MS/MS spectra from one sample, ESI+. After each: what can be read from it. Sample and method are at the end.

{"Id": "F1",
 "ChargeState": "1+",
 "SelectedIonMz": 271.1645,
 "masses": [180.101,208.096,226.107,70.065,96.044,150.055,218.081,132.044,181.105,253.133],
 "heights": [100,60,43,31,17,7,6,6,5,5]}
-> Ion C13H23N2O4+, likely [M+NH4]+ of C13H19NO4; structure open. Estimated probability 0.98. It comes off at 130 s.
Peak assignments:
  70.065 C4H8N+
  96.044 C5H6NO+
  132.044 C8H6NO+
  180.101 C10H14NO2+ (C3H9NO2 lost)
  208.096 C11H14NO3+ (C2H9NO lost)
  226.107 C11H16NO4+ (C2H7N lost)

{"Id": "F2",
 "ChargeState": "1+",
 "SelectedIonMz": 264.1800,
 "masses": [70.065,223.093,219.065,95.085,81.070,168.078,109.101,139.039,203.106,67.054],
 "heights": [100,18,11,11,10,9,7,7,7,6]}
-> The ion is C12H26NO5+. Another ion of the same compound would help confirm this. Estimated probability 0.95. It comes off at 65 s.
Peak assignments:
  67.054 C5H7+
  70.065 C4H8N+
  81.070 C6H9+
  95.085 C7H11+
  109.101 C8H13+
  139.039 C7H7O3+

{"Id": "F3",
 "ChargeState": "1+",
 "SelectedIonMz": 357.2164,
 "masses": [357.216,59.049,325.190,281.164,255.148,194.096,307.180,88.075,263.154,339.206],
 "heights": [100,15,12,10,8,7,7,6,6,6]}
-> Ion C21H29N2O3+, likely [M+H]+ of C21H28N2O3; structure open. Estimated probability 0.90. It comes off at 177 s.
Peak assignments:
  59.049 C3H7O+
  88.075 C4H10NO+
  194.096 C14H12N+
  255.148 C16H19N2O+
  263.154 C18H19N2+ (C3H10O3 lost)
  281.164 C18H21N2O+ (C3H8O2 lost)
  307.180 C20H23N2O+ (CH6O2 lost)
  325.190 C20H25N2O2+ (CH4O lost)
  339.206 C21H27N2O2+ (H2O lost)
  357.216 precursor

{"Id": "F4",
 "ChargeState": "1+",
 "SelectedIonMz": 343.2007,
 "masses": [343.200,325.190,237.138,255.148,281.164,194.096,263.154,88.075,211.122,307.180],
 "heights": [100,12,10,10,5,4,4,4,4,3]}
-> Ion C20H27N2O3+, likely [M+H]+ of C20H26N2O3; structure open. Estimated probability 0.97. It comes off at 152 s.
Peak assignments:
  88.075 C4H10NO+
  194.096 C14H12N+
  211.122 C14H15N2+
  237.138 C16H17N2+
  255.148 C16H19N2O+ (C4H8O2 lost)
  263.154 C18H19N2+ (C2H8O3 lost)
  281.164 C18H21N2O+ (C2H6O2 lost)
  307.180 C20H23N2O+ (2 H2O lost)
  325.190 C20H25N2O2+ (H2O lost)
  343.200 precursor

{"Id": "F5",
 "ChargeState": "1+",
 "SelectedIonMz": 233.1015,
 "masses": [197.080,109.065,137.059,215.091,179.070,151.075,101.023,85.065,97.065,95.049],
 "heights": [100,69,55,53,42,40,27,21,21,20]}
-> The ion is C10H17O6+. Estimated probability 0.93. It comes off at 59 s.
Peak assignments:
  85.065 C5H9O+
  95.049 C6H7O+
  97.065 C6H9O+
  101.023 C4H5O3+
  109.065 C7H9O+
  137.059 C8H9O2+ (C2H8O4 lost)
  151.075 C9H11O2+ (CH6O4 lost)
  179.070 C10H11O3+ (3 H2O lost)
  197.080 C10H13O4+ (2 H2O lost)
  215.091 C10H15O5+ (H2O lost)
Structure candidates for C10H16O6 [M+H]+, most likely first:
  CC1CC2OC2C(O)C(O)C(O)CC(=O)O1: 17%
  something else: 83%

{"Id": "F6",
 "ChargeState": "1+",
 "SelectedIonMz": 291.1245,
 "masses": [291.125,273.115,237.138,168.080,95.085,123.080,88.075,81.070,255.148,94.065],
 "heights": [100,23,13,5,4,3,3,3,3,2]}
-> Ion C16H20ClN2O+, likely [M+H]+ of C16H19ClN2O; structure open. Estimated probability 0.92. It comes off at 174 s.
Peak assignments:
  81.070 C6H9+
  88.075 C4H10NO+
  94.065 C6H8N+
  95.085 C7H11+
  123.080 C8H11O+
  168.080 C12H10N+
  237.138 C16H17N2+ (H3ClO lost)
  255.148 C16H19N2O+ (HCl lost)
  273.115 C16H18ClN2+ (H2O lost)
  291.125 precursor

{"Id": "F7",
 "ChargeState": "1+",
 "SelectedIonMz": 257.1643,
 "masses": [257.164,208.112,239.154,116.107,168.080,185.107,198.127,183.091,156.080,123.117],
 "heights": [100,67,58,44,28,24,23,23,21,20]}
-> Ion C16H21N2O+, likely [M+H]+ of C16H20N2O; structure open. Estimated probability 0.99. It comes off at 167 s.
Peak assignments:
  116.107 C6H14NO+
  123.117 C9H15+
  156.080 C11H10N+
  168.080 C12H10N+ (C4H11NO lost)
  183.091 C12H11N2+ (C4H10O lost)
  185.107 C12H13N2+ (C4H8O lost)
  198.127 C14H16N+ (C2H5NO lost)
  208.112 C15H14N+ (CH7NO lost)
  239.154 C16H19N2+ (H2O lost)
  257.164 precursor
Structure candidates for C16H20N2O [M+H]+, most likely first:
  Chanoclavine-I, CNC1Cc2c[nH]c3cccc(c23)C1C=C(C)CO: 17%
  Fumigaclavine B, CC1CN(C)C2Cc3c[nH]c4cccc(c34)C2C1O: 6%
  Paliclavine, C=C(C)C(O)C1c2cccc3[nH]cc(c23)CC1NC: 4%
  something else: 73%

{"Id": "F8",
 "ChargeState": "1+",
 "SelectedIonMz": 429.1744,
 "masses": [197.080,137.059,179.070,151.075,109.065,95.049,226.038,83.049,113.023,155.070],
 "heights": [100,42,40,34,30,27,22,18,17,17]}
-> The ion is C20H29O10+. Estimated probability 0.98. It comes off at 81 s.
Peak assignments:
  83.049 C5H7O+
  95.049 C6H7O+
  109.065 C7H9O+
  113.023 C5H5O3+
  137.059 C8H9O2+
  151.075 C9H11O2+
  155.070 C8H11O3+
  179.070 C10H11O3+
  197.080 C10H13O4+

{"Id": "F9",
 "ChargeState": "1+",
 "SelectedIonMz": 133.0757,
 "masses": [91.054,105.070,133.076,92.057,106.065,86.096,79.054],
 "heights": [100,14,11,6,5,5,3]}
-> The ion is C8H9N2+. Estimated probability 1.00. It comes off at 143 s.
Peak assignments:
  91.054 C7H7+ (CH2N2 lost)
  106.065 C7H8N+ (HCN lost)
  133.076 precursor

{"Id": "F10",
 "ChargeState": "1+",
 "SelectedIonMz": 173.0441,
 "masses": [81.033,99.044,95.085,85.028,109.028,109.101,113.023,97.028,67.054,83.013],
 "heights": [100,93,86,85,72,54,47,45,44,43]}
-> The ion is C7H9O5+. Estimated probability 0.93. It comes off at 85 s.
Peak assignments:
  67.054 C5H7+
  81.033 C5H5O+ (C2H4O4 lost)
  83.013 C4H3O2+ (C3H6O3 lost)
  85.028 C4H5O2+ (C3H4O3 lost)
  97.028 C5H5O2+ (C2H4O3 lost)
  99.044 C5H7O2+ (C2H2O3 lost)
  109.028 C6H5O2+ (CH2O2 + H2O lost)
  113.023 C5H5O3+ (C2H4O2 lost)

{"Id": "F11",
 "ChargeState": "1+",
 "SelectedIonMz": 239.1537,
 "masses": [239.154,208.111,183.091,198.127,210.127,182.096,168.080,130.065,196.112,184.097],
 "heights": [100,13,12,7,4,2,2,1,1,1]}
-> The ion is C16H19N2+. Estimated probability 1.00. It comes off at 193 s.
Peak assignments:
  130.065 C9H8N+
  168.080 C12H10N+ (C4H9N lost)
  182.096 C13H12N+ (C3H7N lost)
  183.091 C12H11N2+ (C4H8 lost)
  196.112 C14H14N+ (C2H5N lost)
  198.127 C14H16N+ (C2H3N lost)
  208.111 C15H14N+ (CH5N lost)
  210.127 C15H16N+ (CH3N lost)
  239.154 precursor

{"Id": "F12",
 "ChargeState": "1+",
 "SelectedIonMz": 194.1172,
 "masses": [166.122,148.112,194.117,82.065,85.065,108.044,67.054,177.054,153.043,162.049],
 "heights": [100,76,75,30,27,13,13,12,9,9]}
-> The ion is C11H16NO2+. Estimated probability 0.99. It comes off at 169 s.
Peak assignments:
  67.054 C5H7+
  82.065 C5H8N+
  85.065 C5H9O+
  108.044 C6H6NO+ (C5H10O lost)
  148.112 C10H14N+ (CH2O2 lost)
  166.122 C10H16NO+ (CO lost)
  194.117 precursor

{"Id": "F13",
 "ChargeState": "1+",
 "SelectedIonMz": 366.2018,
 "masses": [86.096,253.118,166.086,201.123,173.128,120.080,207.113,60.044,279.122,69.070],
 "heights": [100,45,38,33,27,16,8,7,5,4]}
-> Ion C18H28N3O5+, likely [M+H]+ of C18H27N3O5; structure open. Class: Polypeptides. Estimated probability 0.97. It comes off at 188 s.
Peak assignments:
  60.044 C2H6NO+
  69.070 C5H9+
  86.096 C5H12N+
  120.080 C8H10N+
  166.086 C9H12NO2+
  173.128 C8H17N2O2+
  201.123 C9H17N2O3+
  207.113 C11H15N2O2+
  253.118 C12H17N2O4+
  279.122 C15H19O5+ (C3H9N3 lost)
Structure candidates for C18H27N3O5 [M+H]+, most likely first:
  Ile-Ser-Phe, CCC(C)C(N)C(=O)NC(CO)C(=O)NC(Cc1ccccc1)C(=O)O: 50%
  Leu-Ser-Phe, CC(C)CC(N)C(=O)NC(CO)C(=O)NC(Cc1ccccc1)C(=O)O: 12%
  something else: 38%

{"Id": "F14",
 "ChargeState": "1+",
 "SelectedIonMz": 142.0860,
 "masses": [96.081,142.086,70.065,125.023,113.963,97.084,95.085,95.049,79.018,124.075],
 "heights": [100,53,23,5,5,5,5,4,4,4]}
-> The ion is C7H12NO2+. Estimated probability 1.00. It comes off at 86 s.
Peak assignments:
  70.065 C4H8N+ (C3H4O2 lost)
  79.018 C5H3O+ (C2H9NO lost)
  95.049 C6H7O+ (CH5NO lost)
  96.081 C6H10N+ (CH2O2 lost)
  142.086 precursor

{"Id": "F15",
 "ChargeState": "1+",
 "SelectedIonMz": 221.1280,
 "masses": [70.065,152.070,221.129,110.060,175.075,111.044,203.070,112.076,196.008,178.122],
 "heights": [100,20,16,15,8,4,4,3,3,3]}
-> Ion C12H17N2O2+, likely [M+H]+ of C12H16N2O2; structure open. Estimated probability 0.98. It comes off at 45 s.
Peak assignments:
  70.065 C4H8N+
  110.060 C6H8NO+
  152.070 C8H10NO2+ (C4H7N lost)
  175.075 C11H11O2+ (CH6N2 lost)
  221.129 precursor
Structure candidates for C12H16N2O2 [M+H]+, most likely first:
  N-(2-hydroxyphenyl)-2-pyrrolidin-2-ylacetamide, O=C(CC1CCCN1)Nc1ccccc1O: 10%
  something else: 90%

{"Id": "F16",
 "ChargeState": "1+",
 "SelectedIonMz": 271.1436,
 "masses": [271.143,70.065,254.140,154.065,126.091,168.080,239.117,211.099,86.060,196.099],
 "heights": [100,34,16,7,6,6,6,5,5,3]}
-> Ion C16H19N2O2+, likely [M+H]+ of C16H18N2O2; structure open. Estimated probability 0.90. It comes off at 154 s.
Peak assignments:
  70.065 C4H8N+
  86.060 C4H8NO+
  126.091 C7H12NO+
  154.065 C11H8N+
  168.080 C12H10N+
  211.099 C14H13NO+•
  239.117 C15H15N2O+ (CH4O lost)
  254.140 C16H18N2O+•
  271.143 precursor

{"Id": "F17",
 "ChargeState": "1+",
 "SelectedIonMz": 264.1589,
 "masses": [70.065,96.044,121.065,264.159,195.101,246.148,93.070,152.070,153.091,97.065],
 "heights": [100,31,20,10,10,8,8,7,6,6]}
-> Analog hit: *N1C=CCC1 with * = one 11:1;O3 acyl chain | [M+H-H2O]+ | delta -2.0157 | -H2. That gives C15H22NO3+. Treat the relationship as a lead only. It comes off at 176 s.
Peak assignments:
  70.065 C4H8N+
  93.070 C7H9+
  96.044 C5H6NO+
  97.065 C6H9O+
  121.065 C8H9O+
  152.070 C8H10NO2+
  195.101 C11H15O3+ (C4H7N lost)
  246.148 C15H20NO2+ (H2O lost)
  264.159 precursor

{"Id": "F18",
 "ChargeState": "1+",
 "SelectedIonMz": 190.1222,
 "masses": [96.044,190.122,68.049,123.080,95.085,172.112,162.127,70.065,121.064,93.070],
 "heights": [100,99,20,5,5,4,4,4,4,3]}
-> The ion is C12H16NO+. Estimated probability 0.99. It comes off at 191 s.
Peak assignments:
  68.049 C4H6N+
  95.085 C7H11+ (C5H5NO lost)
  96.044 C5H6NO+ (C7H10 lost)
  123.080 C8H11O+ (C4H5N lost)
  190.122 precursor

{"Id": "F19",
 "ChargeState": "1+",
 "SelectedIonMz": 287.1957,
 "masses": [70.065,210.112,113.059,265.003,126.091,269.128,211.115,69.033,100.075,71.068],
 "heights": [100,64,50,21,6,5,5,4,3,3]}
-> The ion is C14H27N2O4+. Another ion of the same compound would help confirm this. Estimated probability 0.92. It comes off at 156 s.
Peak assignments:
  70.065 C4H8N+
  113.059 C6H9O2+
  126.091 C7H12NO+
  210.112 C11H16NO3+ (C3H11NO lost)

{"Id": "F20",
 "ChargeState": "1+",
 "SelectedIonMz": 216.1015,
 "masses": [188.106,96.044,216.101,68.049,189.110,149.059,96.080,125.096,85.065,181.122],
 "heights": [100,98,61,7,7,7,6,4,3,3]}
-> The ion is C13H14NO2+. Estimated probability 0.98. It comes off at 188 s.
Peak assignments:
  68.049 C4H6N+
  96.044 C5H6NO+
  96.080 C6H10N+
  149.059 C9H9O2+ (C4H5N lost)
  188.106 C12H14NO+ (CO lost)
  216.101 precursor

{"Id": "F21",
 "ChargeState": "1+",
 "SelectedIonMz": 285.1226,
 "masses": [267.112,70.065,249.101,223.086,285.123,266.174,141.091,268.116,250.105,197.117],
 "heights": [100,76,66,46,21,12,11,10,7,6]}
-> Ion C16H17N2O3+, likely [M+H]+ of C16H16N2O3; structure open. Estimated probability 0.98. It comes off at 144 s.
Peak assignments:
  70.065 C4H8N+
  141.091 C8H13O2+
  223.086 C14H11N2O+ (C2H6O2 lost)
  249.101 C16H13N2O+ (2 H2O lost)
  267.112 C16H15N2O2+ (H2O lost)
  285.123 precursor

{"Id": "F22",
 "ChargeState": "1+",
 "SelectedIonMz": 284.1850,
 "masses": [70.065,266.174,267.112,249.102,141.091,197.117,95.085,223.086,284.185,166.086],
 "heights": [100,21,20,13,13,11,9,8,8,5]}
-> Tentative: *N1C=CCC1 with * = one 11:1;O3 acyl chain (C15H25NO4, [M+H]+). It comes off at 141 s.
Peak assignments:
  70.065 C4H8N+
  95.085 C7H11+
  141.091 C8H13O2+
  197.117 C11H17O3+ (C4H9NO lost)
  266.174 C15H24NO3+ (H2O lost)
  284.185 precursor

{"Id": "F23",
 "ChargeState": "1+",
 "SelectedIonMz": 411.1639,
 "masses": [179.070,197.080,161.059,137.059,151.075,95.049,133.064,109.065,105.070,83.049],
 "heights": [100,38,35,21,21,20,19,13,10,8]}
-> The ion is C20H27O9+. Estimated probability 0.95. It comes off at 77 s.
Peak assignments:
  83.049 C5H7O+
  95.049 C6H7O+
  105.070 C8H9+
  109.065 C7H9O+
  133.064 C9H9O+
  137.059 C8H9O2+
  151.075 C9H11O2+
  161.059 C10H9O2+
  179.070 C10H11O3+
  197.080 C10H13O4+

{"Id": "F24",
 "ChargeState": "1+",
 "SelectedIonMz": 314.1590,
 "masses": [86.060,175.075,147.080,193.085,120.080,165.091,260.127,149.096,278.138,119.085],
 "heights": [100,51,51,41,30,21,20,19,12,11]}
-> Ion C15H24NO6+, likely [M+H]+ of C15H23NO6; structure open. Estimated probability 0.94. It comes off at 190 s.
Peak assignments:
  86.060 C4H8NO+
  119.085 C9H11+
  120.080 C8H10N+
  147.080 C10H11O+
  149.096 C10H13O+
  165.091 C10H13O2+
  193.085 C11H13O3+
  260.127 C15H18NO3+ (3 H2O lost)
  278.138 C15H20NO4+ (2 H2O lost)

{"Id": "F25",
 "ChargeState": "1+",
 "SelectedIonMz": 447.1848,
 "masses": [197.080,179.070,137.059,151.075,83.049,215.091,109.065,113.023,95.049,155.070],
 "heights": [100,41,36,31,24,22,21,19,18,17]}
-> Best ion formula, uncertain: C20H31O11+. Estimated probability 0.78. It comes off at 82 s.
Peak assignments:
  83.049 C5H7O+
  95.049 C6H7O+
  109.065 C7H9O+
  113.023 C5H5O3+
  137.059 C8H9O2+
  151.075 C9H11O2+
  155.070 C8H11O3+
  179.070 C10H11O3+
  197.080 C10H13O4+
  215.091 C10H15O5+

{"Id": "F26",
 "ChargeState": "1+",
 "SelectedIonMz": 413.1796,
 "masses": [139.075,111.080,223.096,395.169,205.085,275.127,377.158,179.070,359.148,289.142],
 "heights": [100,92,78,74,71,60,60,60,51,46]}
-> Ion C20H29O9+, likely [M+H]+ of C20H28O9; structure open. Estimated probability 0.80. It comes off at 180 s.
Peak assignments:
  111.080 C7H11O+
  139.075 C8H11O2+
  179.070 C10H11O3+
  205.085 C12H13O3+
  223.096 C12H15O4+
  275.127 C16H19O4+
  289.142 C17H21O4+
  359.148 C20H23O6+ (3 H2O lost)
  377.158 C20H25O7+ (2 H2O lost)
  395.169 C20H27O8+ (H2O lost)

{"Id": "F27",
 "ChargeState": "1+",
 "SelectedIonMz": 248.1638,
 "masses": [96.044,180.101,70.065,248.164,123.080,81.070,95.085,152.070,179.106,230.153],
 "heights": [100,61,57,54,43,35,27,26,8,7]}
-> The ion is C15H22NO2+. Class: Organooxygen compounds. Estimated probability 1.00. It comes off at 185 s.
Peak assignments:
  70.065 C4H8N+
  81.070 C6H9+
  95.085 C7H11+
  96.044 C5H6NO+
  123.080 C8H11O+
  152.070 C8H10NO2+ (C7H12 lost)
  179.106 C11H15O2+ (C4H7N lost)
  180.101 C10H14NO2+ (C5H8 lost)
  230.153 C15H20NO+ (H2O lost)
  248.164 precursor

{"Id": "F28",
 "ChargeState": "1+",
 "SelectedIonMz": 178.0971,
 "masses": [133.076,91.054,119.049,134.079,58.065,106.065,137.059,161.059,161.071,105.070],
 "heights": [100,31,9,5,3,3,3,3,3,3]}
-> Ion C9H12N3O+, likely [M+H]+ of C9H11N3O; structure open. Estimated probability 0.71. It comes off at 142 s.
Peak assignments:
  91.054 C7H7+ (C2H5N3O lost)
  119.049 C8H7O+ (CH5N3 lost)
  133.076 C8H9N2+ (CH3NO lost)

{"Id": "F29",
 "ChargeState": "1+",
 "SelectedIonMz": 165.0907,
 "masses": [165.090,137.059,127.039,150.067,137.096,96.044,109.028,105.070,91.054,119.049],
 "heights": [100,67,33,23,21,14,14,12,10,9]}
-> The ion is C10H13O2+. Estimated probability 0.99. May be an in-source fragment of F24. It comes off at 187 s.
Peak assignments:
  91.054 C7H7+ (C3H6O2 lost)
  105.070 C8H9+ (C2H4O2 lost)
  109.028 C6H5O2+ (C4H8 lost)
  119.049 C8H7O+ (C2H6O lost)
  137.059 C8H9O2+ (C2H4 lost)
  137.096 C9H13O+ (CO lost)
  150.067 C9H10O2+•
  165.090 precursor

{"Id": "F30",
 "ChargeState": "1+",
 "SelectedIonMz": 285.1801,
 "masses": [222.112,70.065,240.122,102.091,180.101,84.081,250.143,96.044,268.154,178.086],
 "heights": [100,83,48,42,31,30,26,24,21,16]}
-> Ion C14H25N2O4+, likely [M+NH4]+ of C14H21NO4; structure open. Estimated probability 0.99. It comes off at 165 s.
Peak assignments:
  70.065 C4H8N+
  84.081 C5H10N+
  96.044 C5H6NO+
  102.091 C5H12NO+
  180.101 C10H14NO2+
  222.112 C12H16NO3+ (C2H9NO lost)
  240.122 C12H18NO4+ (C2H7N lost)
  250.143 C14H20NO3+ (H2O + NH3 lost)
  268.154 C14H22NO4+ (NH3 lost)

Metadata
Species named by the depositors: Alternaria
Instrument: Q Exactive
Method: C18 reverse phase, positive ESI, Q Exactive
Material: fungal culture extract
Time: 3 weeks
Extract: ethyl acetate
Project: Chemical and Genetic Fungal Diversity
Tags: LCMS, ALTERNARIA
